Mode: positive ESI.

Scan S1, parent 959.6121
155.015:2 198.055:3 216.065:7 265.254:2 308.293:7[C20H38NO+] 339.288:100[C21H39O3+] 340.291:21 341.296:3 419.254:7 462.297:22 463.302:5 480.307:77 481.311:20 482.312:3
Call: Composition C46H93N2O14P2+; not identified further. Likely class: Glycerophospholipids. tR 359 s.

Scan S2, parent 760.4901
120.968:6[C2H2O4P+] 131.087:4 135.004:4 164.012:10 184.075:100 185.077:4 216.919:6 226.952:11 267.214:4[C20H27+] 339.279:4 461.197:3 619.471:12 620.474:8 623.515:10
Call: Tentative composition C43H71NO8P+. tR 544 s.

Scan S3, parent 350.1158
114.040:51 115.042:2 142.036:6 160.045:100[C6H10NO2S+] 161.048:12 162.041:2 191.084:9
Call: Ion C16H20N3O4S+, likely [M+H]+ of C16H19N3O4S; structure open. tR 189 s.
Structure candidates for C16H19N3O4S [M+H]+, most likely first: Ampicillin, CC1(C)SC2C(NC(=O)C(N)c3ccccc3)C(=O)N2C1C(=O)O: 30%; CC1(C)SC(C2NC(=O)C(c3ccccc3)NC2=O)NC1C(=O)O: 13%; other: 57%

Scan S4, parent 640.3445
122.063:14 140.075:10 152.074:13 188.094:42[C8H14NO4+] 220.040:9 294.075:11 326.053:8[C13H12NO9+] 337.216:8 337.271:100[C21H37O3+] 338.271:21[C20H36NO3+] 538.295:10 556.247:6[C23H43NO12P+ (loss of C6H12)] 556.299:15[C28H47NO8P+ (loss of CH8O4)] 557.299:8
Call: Ion C29H55NO12P+, likely [M+H]+ of C29H54NO12P; structure open. Likely class: Glycerophospholipids. tR 335 s.
Structure candidates for C29H54NO12P [M+H]+, most likely first: CCCCCC=CCC=CCCCCCCCC(=O)OCC(O)COP(=O)(O)OCCNCC1(O)OCC(O)C(O)C1O: 44%; CCCCCC=CCC=CCCCCCCCC(=O)OC(CO)COP(=O)(O)OCCNCC1(O)OCC(O)C(O)C1O: 27%; Hexosyl LPE 18:2, CCCCCC=CCC=CCCCCCCCC(=O)OC(CO)COP(=O)(O)OCCNC1OC(CO)C(O)C(O)C1O: 6%; other: 23%

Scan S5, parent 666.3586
184.078:15 195.003:8[C3H9NaO6P+] 228.087:33 246.092:10 290.040:29 308.043:17 326.059:15 341.298:36 443.239:13[C19H40O9P+] 461.267:100 462.268:26 630.331:19 631.336:10 666.357:28[C29H58NNaO12P+ (precursor)]
Call: Ion C29H58NNaO12P+, likely [M+Na]+ of C29H58NO12P; structure open. tR 371 s.
Structure candidates for C29H58NO12P [M+Na]+, most likely first: CCCCCCCCCCCCCCCCCC(=O)OCC(O)COP(=O)(O)OCCNCC1(O)OCC(O)C(O)C1O: 18%; CCCCCCCCCCCCCCCCCC(=O)OCC(O)COP(=O)(O)OCCNC1OC(CO)C(O)C(O)C1O (in silico): 13%; CCCCCCCCCCCCCCCCCC(=O)OC(CO)COP(=O)(O)OCCNCC1(O)OCC(O)C(O)C1O: 6%; CCCCCCCCCCCCCCCCCC(=O)OCC(O)COP(=O)(O)OCCNC(C=O)C(O)C(O)C(O)CO (in silico): 3%; other: 60%

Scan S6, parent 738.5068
95.087:8[C7H11+] 117.076:10 131.089:10 145.106:10 147.120:10 184.075:11 239.239:20[C16H31O+] 313.272:90[C19H37O3+] 314.277:31 328.261:18 359.261:9 597.491:100[C39H65O4+] 598.494:33 599.482:12[C35H68O5P+]
Call: Composition C41H73NO8P+; not identified further. Likely class: Glycerophospholipids. tR 529 s.

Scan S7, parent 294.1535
112.043:10 143.058:8 144.049:8 144.066:7[C6H10NO3+] 161.065:11 210.119:7 212.128:29[C11H18NO3+ (loss of CH6O4)] 222.039:7 230.139:100[C11H20NO4+ (loss of CH2O2 + H2O)] 231.147:10 258.134:31[C12H20NO5+ (loss of 2 H2O)] 259.137:7 276.141:18[C12H22NO6+ (loss of H2O)] 277.148:9
Call: Ion C12H24NO7+, likely [M+H]+ of C12H23NO7; structure open. Likely class: Carboxylic acids and derivatives. tR 23 s.

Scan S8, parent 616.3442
122.064:8 140.073:8 152.074:9 170.082:5[C8H12NO3+] 188.094:38[C8H14NO4+] 189.098:4 206.103:7[C8H16NO5+] 220.037:9 294.075:7 313.273:100[C19H37O3+] 314.276:20 514.290:9 532.303:13[C26H47NO8P+ (loss of CH8O4)] 533.309:5
Call: Ion C27H55NO12P+, likely [M+H]+ of C27H54NO12P; structure open. tR 341 s.
Structure candidates for C27H54NO12P [M+H]+, most likely first: CCCCCCCCCCCCCCCC(=O)OCC(O)COP(=O)(O)OCCNCC1(O)OCC(O)C(O)C1O: 41%; CCCCCCCCCCCCCCCC(=O)OC(CO)COP(=O)(O)OCCNCC1(O)OCC(O)C(O)C1O: 13%; other: 46%

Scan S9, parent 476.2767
121.101:11[C9H13+] 135.123:9 145.101:11[C11H13+] 149.138:10 161.133:11[C12H17+] 173.137:10 184.067:9 185.135:11[C14H17+] 197.133:8[C15H17+] 216.064:11 261.223:13[C18H29O+] 304.267:13[C20H34NO+] 335.256:100[C21H35O3+] 336.261:24
Call: Lipid: LPE 18:3 (C23H42NO7P, [M+H]+). Double-bond position and branching are not determined. tR 327 s.

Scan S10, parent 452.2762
95.092:9 109.101:4 111.083:5 121.103:4 135.122:6 155.014:3 216.064:3 219.203:4 237.225:7 280.263:28[C18H34NO+] 311.160:5[C13H28O6P+] 311.258:100[C19H35O3+] 312.264:19 313.269:4
Call: lysophosphatidylethanolamine; LPE 16:1; C21H42NO7P; [M+H]+. tR 330 s.

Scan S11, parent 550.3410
109.105:15 127.114:11[C8H15O+] 147.120:10[C8H19S+] 159.121:11[C9H19S+] 161.132:9[C12H17+] 201.170:12[C12H25S+] 213.164:11[C16H21+] 363.308:29 381.315:100[C24H45OS+] 382.311:33 399.326:93[C24H47O2S+] 400.327:24 417.337:21[C24H49O3S+] 418.340:10
Call: Composition C27H52NO8S+; not identified further. Likely class: Steroids and steroid derivatives. tR 296 s.

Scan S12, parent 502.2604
126.026:31 145.106:13[C8H17S+] 148.005:100 159.123:12 161.138:16[C9H21S+] 171.118:12[C13H15+] 189.130:14[C10H21OS+] 201.164:11 203.189:11 208.060:16 215.182:11 339.266:12 464.287:17 465.283:12
Call: Composition C26H41NNaO5S+; not identified further. This ion alone may not settle the call. tR 252 s.

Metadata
Source given for the study: animalia
Acquired on: maXis
Preparation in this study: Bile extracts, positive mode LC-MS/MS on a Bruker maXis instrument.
Material: bile
Method: positive mode LC-MS/MS, maXis
Title: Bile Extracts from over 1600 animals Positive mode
Tags: Bile Acids, Animals, Bile Salts
